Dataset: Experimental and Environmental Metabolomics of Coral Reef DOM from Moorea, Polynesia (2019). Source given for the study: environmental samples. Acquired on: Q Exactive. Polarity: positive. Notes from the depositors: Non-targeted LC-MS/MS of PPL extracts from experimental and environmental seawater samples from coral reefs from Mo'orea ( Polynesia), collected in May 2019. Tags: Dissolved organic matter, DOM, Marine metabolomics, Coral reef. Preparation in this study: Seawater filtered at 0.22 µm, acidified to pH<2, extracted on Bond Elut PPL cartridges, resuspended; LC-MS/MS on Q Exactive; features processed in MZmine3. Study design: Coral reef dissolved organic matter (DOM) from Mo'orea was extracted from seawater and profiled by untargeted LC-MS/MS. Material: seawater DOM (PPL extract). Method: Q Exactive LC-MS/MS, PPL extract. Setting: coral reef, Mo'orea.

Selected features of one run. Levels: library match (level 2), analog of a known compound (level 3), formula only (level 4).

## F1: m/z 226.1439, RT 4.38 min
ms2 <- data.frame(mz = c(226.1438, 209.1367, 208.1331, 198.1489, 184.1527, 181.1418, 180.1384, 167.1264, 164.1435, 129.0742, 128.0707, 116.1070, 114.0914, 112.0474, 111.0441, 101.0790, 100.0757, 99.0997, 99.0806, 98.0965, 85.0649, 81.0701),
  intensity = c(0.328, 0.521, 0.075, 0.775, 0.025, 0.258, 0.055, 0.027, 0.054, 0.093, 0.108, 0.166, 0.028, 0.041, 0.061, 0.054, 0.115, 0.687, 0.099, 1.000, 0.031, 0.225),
  assignment = c("C12H20NO3+ precursor", NA, "C12H18NO2+ loss of H2O", "C11H20NO2+ loss of CO", NA, NA, "C11H18NO+ loss of CH2O2", NA, "C11H18N+ loss of CH2O3", NA, "C6H10NO2+ loss of C6H10O", "C6H14NO+", NA, NA, "C6H7O2+", NA, "C5H10NO+", NA, "C6H11O+", "C6H12N+", NA, "C6H9+"))
Ion formula C12H20NO3+; adduct and structure open. Confidence 1.00.

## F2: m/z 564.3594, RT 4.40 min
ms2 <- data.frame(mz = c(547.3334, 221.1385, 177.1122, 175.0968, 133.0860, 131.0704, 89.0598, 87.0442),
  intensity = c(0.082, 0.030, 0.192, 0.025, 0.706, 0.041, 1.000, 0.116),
  assignment = c("C24H51O13+ loss of NH3", "C10H21O5+", "C8H17O4+", "C8H15O4+", "C6H13O3+", "C6H11O3+", "C4H9O2+", "C4H7O2+"))
Neutral formula C24H50O13 ([M+NH4]+); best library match dodecaethylene glycol, SMILES C(COCCOCCOCCOCCOCCO)OCCOCCOCCOCCOCCOCCO. Isomers are not excluded.

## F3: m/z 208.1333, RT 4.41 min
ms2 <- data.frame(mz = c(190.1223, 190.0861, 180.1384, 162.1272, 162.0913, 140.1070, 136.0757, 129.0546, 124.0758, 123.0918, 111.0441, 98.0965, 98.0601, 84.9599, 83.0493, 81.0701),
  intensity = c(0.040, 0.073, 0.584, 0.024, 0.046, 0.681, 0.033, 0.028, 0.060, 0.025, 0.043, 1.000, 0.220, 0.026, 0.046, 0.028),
  assignment = c("C12H16NO+ loss of H2O", NA, "C11H18NO+ loss of CO", NA, "C10H12NO+ loss of C2H6O", "C8H14NO+ loss of C4H4O", NA, NA, "C7H10NO+ loss of C5H8O", NA, "C6H7O2+ loss of C6H11N", "C6H12N+", "C5H8NO+", NA, "C5H7O+", NA))
Ion formula C12H18NO2+; adduct and structure open. May be an in-source fragment. Confidence 0.99.

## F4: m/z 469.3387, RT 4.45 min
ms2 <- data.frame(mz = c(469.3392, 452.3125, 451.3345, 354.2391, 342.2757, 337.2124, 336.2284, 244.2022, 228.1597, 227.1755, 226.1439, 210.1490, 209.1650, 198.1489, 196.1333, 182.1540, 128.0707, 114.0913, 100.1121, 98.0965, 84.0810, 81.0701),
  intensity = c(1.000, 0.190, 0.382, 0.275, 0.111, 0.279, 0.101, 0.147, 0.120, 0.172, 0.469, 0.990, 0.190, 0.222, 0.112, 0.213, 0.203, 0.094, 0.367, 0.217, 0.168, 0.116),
  assignment = c("C24H45N4O5+ precursor", "C24H42N3O5+ loss of NH3", NA, "C18H32N3O4+", "C18H36N3O3+", "C18H29N2O4+", "C18H30N3O3+", "C12H26N3O2+", "C12H22NO3+", "C12H23N2O2+", "C12H20NO3+", "C12H20NO2+", "C12H21N2O+", "C11H20NO2+", "C11H18NO2+", "C11H20NO+", "C6H10NO2+", "C6H12NO+", "C6H14N+", "C6H12N+", "C5H10N+", "C6H9+"))
C24H45N4O5+; most likely C24H44N4O5 as [M+H]+. No structure assigned. Confidence 0.94.

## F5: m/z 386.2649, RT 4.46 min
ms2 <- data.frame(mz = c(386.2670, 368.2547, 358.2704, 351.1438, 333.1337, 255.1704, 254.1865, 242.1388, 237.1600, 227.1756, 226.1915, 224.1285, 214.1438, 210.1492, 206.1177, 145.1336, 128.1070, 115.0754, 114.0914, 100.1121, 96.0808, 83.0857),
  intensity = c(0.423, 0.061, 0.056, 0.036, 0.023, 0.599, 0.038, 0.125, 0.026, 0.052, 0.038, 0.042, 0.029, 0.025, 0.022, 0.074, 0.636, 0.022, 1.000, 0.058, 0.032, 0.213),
  assignment = c("C19H36N3O5+ precursor", "C19H34N3O4+ loss of H2O", "C18H36N3O4+ loss of CO", NA, NA, "C13H23N2O3+", NA, "C12H20NO4+", NA, "C12H23N2O2+", NA, "C12H18NO3+", NA, NA, NA, "C7H17N2O+", "C7H14NO+", NA, "C6H12NO+", "C6H14N+", NA, "C6H11+"))
C19H36N3O5+; most likely C19H35N3O5 as [M+H]+. No structure assigned. Confidence 0.97.

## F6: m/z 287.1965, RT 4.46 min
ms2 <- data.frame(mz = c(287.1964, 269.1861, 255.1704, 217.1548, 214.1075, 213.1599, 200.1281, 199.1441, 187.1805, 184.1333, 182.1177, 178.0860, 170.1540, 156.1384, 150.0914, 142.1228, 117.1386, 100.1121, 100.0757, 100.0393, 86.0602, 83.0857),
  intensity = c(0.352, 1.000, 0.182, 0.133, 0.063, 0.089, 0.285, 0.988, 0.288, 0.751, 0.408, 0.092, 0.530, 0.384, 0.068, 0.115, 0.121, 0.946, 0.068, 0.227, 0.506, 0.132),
  assignment = c("C14H27N2O4+ precursor", "C14H25N2O3+ loss of H2O", "C13H23N2O3+ loss of CH4O", "C10H21N2O3+ loss of C4H6O", "C10H16NO4+ loss of C4H11N", "C11H21N2O2+ loss of C3H6O2", "C10H18NO3+ loss of C4H9NO", "C10H19N2O2+ loss of C4H8O2", "C10H23N2O+", "C10H18NO2+", "C10H16NO2+", NA, "C10H20NO+", "C9H18NO+", "C9H12NO+", "C8H16NO+", "C6H17N2+", "C6H14N+", "C5H10NO+", "C4H6NO2+", "C4H8NO+", "C6H11+"))
C14H27N2O4+; most likely C14H26N2O4 as [M+H]+. No structure assigned. Confidence 0.96.

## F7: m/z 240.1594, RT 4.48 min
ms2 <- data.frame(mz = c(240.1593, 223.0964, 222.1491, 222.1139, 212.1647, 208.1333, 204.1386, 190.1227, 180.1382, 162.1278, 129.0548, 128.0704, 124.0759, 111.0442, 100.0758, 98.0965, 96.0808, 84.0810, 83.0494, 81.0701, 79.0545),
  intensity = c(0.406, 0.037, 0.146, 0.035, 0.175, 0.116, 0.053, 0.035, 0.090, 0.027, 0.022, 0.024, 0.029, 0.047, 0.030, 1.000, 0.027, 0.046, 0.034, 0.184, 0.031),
  assignment = c("C13H22NO3+ precursor", NA, "C13H20NO2+ loss of H2O", NA, "C12H22NO2+ loss of CO", "C12H18NO2+ loss of CH4O", "C13H18NO+ loss of 2 H2O", NA, "C11H18NO+ loss of C2H4O2", NA, NA, NA, NA, "C6H7O2+", NA, "C6H12N+", NA, "C5H10N+", NA, "C6H9+", NA))
Ion formula C13H22NO3+; adduct and structure open. Confidence 1.00.

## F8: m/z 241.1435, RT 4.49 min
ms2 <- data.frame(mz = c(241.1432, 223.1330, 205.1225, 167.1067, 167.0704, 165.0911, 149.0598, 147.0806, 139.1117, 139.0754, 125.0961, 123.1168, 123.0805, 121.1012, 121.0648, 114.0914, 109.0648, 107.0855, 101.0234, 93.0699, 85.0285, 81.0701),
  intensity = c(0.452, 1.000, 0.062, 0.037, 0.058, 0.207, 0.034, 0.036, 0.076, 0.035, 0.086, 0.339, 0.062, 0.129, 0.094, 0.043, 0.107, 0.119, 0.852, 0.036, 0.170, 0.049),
  assignment = c("C13H21O4+ precursor", "C13H19O3+ loss of H2O", "C13H17O2+ loss of 2 H2O", NA, "C9H11O3+ loss of C4H10O", "C10H13O2+ loss of C3H8O2", NA, NA, "C9H15O+", NA, "C8H13O+", "C9H15+", "C8H11O+", "C9H13+", "C8H9O+", NA, "C7H9O+", "C8H11+", "C4H5O3+", NA, "C4H5O2+", "C6H9+"))
C13H21O4+; most likely C13H20O4 as [M+H]+. No structure assigned. Confidence 0.95.

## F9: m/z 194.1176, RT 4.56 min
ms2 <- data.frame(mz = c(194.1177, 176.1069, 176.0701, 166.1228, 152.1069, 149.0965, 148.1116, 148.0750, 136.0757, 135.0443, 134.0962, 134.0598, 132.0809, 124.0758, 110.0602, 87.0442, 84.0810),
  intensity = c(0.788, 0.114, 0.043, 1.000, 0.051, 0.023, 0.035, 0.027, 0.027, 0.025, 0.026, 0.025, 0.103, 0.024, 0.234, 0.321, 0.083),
  assignment = c("C11H16NO2+ precursor", "C11H14NO+ loss of H2O", NA, "C10H16NO+ loss of CO", "C9H14NO+ loss of C2H2O", NA, NA, NA, NA, NA, NA, NA, "C9H10N+ loss of C2H6O2", NA, "C6H8NO+ loss of C5H8O", "C4H7O2+", "C5H10N+"))
Ion formula C11H16NO2+; adduct and structure open. Confidence 0.99.

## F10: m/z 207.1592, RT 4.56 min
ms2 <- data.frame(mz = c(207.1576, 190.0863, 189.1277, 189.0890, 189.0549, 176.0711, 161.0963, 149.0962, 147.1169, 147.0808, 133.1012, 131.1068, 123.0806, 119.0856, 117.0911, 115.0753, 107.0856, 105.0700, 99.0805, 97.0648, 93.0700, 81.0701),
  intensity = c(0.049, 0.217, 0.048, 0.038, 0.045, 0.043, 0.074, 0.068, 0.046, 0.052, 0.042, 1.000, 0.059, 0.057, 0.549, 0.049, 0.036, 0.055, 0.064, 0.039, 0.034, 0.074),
  assignment = c("C10H23O4+ precursor", NA, NA, NA, NA, NA, NA, NA, NA, NA, NA, "C7H15O2+ loss of C3H8O2", "C8H11O+ loss of C2H12O3", "C9H11+ loss of CH12O4", "C6H13O2+ loss of C4H10O2", NA, NA, "C8H9+", "C6H11O+", NA, NA, "C6H9+"))
C10H23O4+; most likely C10H22O4 as [M+H]+. No structure assigned. Confidence 0.95.

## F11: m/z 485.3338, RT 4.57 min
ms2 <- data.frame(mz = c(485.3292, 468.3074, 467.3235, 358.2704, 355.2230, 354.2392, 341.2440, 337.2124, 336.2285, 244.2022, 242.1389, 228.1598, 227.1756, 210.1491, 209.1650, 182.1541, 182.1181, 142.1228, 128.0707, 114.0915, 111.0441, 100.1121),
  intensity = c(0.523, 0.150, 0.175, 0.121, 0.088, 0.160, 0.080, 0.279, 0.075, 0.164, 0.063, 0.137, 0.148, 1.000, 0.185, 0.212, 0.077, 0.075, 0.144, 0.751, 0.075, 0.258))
Unassigned.

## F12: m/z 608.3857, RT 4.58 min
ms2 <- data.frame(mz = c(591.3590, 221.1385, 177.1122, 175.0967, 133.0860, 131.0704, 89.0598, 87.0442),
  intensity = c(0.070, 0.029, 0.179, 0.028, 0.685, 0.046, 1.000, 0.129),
  assignment = c(NA, "C10H21O5+", "C8H17O4+", NA, "C6H13O3+", NA, "C4H9O2+", "C4H7O2+"))
Tentative: HO-PEG13-OH (C26H54O14, [M+NH4]+), OCCOCCOCCOCCOCCOCCOCCOCCOCCOCCOCCOCCOCCO, or a close isomer.

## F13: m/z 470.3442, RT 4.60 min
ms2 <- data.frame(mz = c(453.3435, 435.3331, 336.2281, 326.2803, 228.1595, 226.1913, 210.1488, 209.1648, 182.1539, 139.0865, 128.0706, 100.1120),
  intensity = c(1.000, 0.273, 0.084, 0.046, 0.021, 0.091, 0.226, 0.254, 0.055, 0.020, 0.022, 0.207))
No annotation.

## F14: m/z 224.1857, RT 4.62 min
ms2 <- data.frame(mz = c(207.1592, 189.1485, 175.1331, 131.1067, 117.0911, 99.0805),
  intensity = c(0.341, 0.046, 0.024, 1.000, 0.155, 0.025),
  assignment = c("C10H23O4+ loss of NH3", "C10H21O3+ loss of H2O + NH3", NA, "C7H15O2+ loss of C3H11NO2", "C6H13O2+", NA))
C10H26NO4+; most likely C10H22O4 as [M+NH4]+. No structure assigned. Confidence 0.99.
Chance of each structure for C10H22O4 [M+NH4]+: 0.08 COCC(C)OCC(C)OCC(C)O; 0.07 3-[3-(3-methoxypropoxy)propoxy]propan-1-ol, COCCCOCCCOCCCO; 0.07 1-[1-(2-methoxypropoxy)propan-2-yloxy]propan-2-ol, COC(C)COCC(C)OCC(C)O; 0.03 1-[2-(2-methoxypropoxy)propoxy]propan-2-ol, COC(C)COC(C)COCC(C)O; 0.75 none of these

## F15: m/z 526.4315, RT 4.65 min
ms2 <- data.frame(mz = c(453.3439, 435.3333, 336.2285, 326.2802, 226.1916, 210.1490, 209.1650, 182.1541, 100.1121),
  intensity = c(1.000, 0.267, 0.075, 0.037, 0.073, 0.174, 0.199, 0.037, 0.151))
Not annotated.

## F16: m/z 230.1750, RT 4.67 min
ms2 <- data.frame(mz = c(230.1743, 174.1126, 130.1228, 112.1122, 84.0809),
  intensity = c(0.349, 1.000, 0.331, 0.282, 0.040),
  assignment = c("C12H24NO3+ precursor", "C8H16NO3+ loss of C4H8", "C7H16NO+", "C7H14N+", NA))
Ion formula C12H24NO3+; adduct and structure open. Confidence 1.00.

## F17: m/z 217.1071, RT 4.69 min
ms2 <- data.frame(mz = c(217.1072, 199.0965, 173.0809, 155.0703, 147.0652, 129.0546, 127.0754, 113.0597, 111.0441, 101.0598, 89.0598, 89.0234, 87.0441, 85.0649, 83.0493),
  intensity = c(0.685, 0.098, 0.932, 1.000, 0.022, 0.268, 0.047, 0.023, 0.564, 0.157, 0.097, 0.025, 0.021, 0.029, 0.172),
  assignment = c("C10H17O5+ precursor", "C10H15O4+ loss of H2O", "C8H13O4+ loss of C2H4O", "C8H11O3+ loss of C2H6O2", NA, "C6H9O3+ loss of C4H8O2", "C7H11O2+ loss of C3H6O3", NA, "C6H7O2+", "C5H9O2+", "C4H9O2+", NA, NA, NA, "C5H7O+"))
Ion formula C10H17O5+; adduct and structure open. Confidence 0.99.

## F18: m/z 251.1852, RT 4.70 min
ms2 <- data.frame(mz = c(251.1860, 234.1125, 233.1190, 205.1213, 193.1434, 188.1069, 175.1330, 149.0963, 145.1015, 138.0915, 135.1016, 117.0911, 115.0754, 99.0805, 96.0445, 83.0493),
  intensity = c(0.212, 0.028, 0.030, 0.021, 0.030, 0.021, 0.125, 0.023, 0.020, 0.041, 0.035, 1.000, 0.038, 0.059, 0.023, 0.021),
  assignment = c("C12H27O5+ precursor", NA, NA, NA, NA, NA, "C9H19O3+ loss of C3H8O2", NA, NA, NA, NA, "C6H13O2+", NA, "C6H11O+", NA, NA))
C12H27O5+; most likely C12H26O5 as [M+H]+. No structure assigned. Confidence 0.96.
Chance of each structure for C12H26O5 [M+H]+: 0.29 CC(O)COCC(C)OC(C)COCC(C)O; 0.18 Tetrapropylene glycol, CC(O)COC(C)COC(C)COC(C)CO; 0.17 CC(O)COC(C)COCC(C)OCC(C)O; 0.09 1-[2-[2-(2-hydroxypropoxy)propoxy]propoxy]propan-2-ol, CC(O)COCC(C)OCC(C)OCC(C)O; 0.09 3-[3-[3-(3-hydroxypropoxy)propoxy]propoxy]propan-1-ol, OCCCOCCCOCCCOCCCO; 0.18 none of these

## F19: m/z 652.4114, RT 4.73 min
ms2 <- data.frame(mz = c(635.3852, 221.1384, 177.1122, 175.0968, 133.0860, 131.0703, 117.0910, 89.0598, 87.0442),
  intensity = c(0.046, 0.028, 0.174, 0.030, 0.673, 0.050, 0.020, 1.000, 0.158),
  assignment = c("C28H59O15+ loss of NH3", "C10H21O5+", "C8H17O4+", "C8H15O4+", "C6H13O3+", "C6H11O3+", "C6H13O2+", "C4H9O2+", "C4H7O2+"))
Formula C28H58O15, ion [M+NH4]+. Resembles HO-PEG14-OH (OCCOCCOCCOCCOCCOCCOCCOCCOCCOCCOCCOCCOCCOCCO) but not peak for peak; possibly an isomer.

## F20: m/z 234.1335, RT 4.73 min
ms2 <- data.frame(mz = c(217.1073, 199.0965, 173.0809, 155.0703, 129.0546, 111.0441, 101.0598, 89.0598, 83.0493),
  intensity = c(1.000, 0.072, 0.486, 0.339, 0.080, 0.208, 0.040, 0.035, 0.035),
  assignment = c("C10H17O5+ loss of NH3", "C10H15O4+ loss of H2O + NH3", "C8H13O4+ loss of C2H7NO", "C8H11O3+ loss of C2H9NO2", "C6H9O3+", "C6H7O2+", "C5H9O2+", NA, NA))
Ion formula C10H20NO5+; adduct and structure open. Confidence 1.00.

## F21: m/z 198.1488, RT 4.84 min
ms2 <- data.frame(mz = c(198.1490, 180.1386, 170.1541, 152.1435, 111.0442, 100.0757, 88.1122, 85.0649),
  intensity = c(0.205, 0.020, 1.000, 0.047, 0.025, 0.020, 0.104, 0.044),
  assignment = c("C11H20NO2+ precursor", NA, "C10H20NO+ loss of CO", "C10H18N+ loss of CH2O2", NA, NA, "C5H14N+", "C5H9O+"))
Ion formula C11H20NO2+; adduct and structure open. Confidence 1.00.

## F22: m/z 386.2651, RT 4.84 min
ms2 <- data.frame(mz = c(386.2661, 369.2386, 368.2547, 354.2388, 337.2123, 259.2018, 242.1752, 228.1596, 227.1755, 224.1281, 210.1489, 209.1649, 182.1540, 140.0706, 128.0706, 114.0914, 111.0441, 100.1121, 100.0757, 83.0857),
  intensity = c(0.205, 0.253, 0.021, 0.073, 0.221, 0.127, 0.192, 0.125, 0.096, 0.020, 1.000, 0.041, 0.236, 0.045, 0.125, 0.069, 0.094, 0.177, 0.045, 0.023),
  assignment = c("C19H36N3O5+ precursor", "C19H33N2O5+ loss of NH3", NA, "C18H32N3O4+ loss of CH4O", "C18H29N2O4+ loss of CH7NO", "C13H27N2O3+", "C13H24NO3+", "C12H22NO3+", "C12H23N2O2+", NA, "C12H20NO2+", "C12H21N2O+", "C11H20NO+", "C7H10NO2+", "C6H10NO2+", "C6H12NO+", "C6H7O2+", "C6H14N+", "C5H10NO+", NA))
C19H36N3O5+; most likely C19H35N3O5 as [M+H]+. No structure assigned. Confidence 0.92.

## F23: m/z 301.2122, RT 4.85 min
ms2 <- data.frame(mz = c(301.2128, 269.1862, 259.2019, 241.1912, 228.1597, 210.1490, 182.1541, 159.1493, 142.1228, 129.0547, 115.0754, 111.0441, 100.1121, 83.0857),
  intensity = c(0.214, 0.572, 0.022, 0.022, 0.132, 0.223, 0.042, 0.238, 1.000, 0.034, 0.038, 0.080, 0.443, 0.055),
  assignment = c("C15H29N2O4+ precursor", "C14H25N2O3+ loss of CH4O", NA, NA, "C12H22NO3+ loss of C3H7NO", "C12H20NO2+ loss of C3H9NO2", "C11H20NO+", "C8H19N2O+", "C8H16NO+", NA, NA, "C6H7O2+", "C6H14N+", "C6H11+"))
C15H29N2O4+; most likely C15H28N2O4 as [M+H]+. No structure assigned. Class: Fatty Acyls. Confidence 1.00.
Chance of each structure for C15H28N2O4 [M+H]+: 0.06 CC(=O)NCCCCCCNC(=O)CCCCCC(=O)O (in silico); 0.06 COC(=O)CCCCC(=O)NCCCCCCNC(C)=O (in silico); 0.88 none of these

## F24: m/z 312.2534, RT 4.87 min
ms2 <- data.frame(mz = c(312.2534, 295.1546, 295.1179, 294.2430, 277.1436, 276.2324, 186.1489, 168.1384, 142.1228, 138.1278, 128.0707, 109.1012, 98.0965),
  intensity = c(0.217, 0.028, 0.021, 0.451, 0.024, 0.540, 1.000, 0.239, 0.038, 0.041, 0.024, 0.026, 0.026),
  assignment = c("C18H34NO3+ precursor", NA, NA, "C18H32NO2+ loss of H2O", NA, "C18H30NO+ loss of 2 H2O", "C10H20NO2+", "C10H18NO+", NA, "C9H16N+", NA, NA, NA))
C18H34NO3+; most likely C18H33NO3 as [M+H]+. No structure assigned. Confidence 0.87.

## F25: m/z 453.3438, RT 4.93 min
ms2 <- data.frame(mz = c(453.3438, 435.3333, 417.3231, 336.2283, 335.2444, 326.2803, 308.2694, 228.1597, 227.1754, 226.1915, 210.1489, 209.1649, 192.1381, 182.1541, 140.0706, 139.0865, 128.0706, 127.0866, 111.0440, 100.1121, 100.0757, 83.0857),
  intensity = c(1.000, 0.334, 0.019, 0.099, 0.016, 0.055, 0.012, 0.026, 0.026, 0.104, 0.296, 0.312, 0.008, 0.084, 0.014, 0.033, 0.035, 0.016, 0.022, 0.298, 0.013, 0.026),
  assignment = c("C24H45N4O4+ precursor", "C24H43N4O3+ loss of H2O", "C24H41N4O2+ loss of 2 H2O", "C18H30N3O3+", "C18H31N4O2+", "C18H36N3O2+", NA, "C12H22NO3+", "C12H23N2O2+", "C12H24N3O+", "C12H20NO2+", "C12H21N2O+", NA, "C11H20NO+", "C7H10NO2+", "C7H11N2O+", "C6H10NO2+", "C6H11N2O+", "C6H7O2+", "C6H14N+", NA, "C6H11+"))
Ion formula C24H45N4O4+; adduct and structure open. Confidence 1.00.
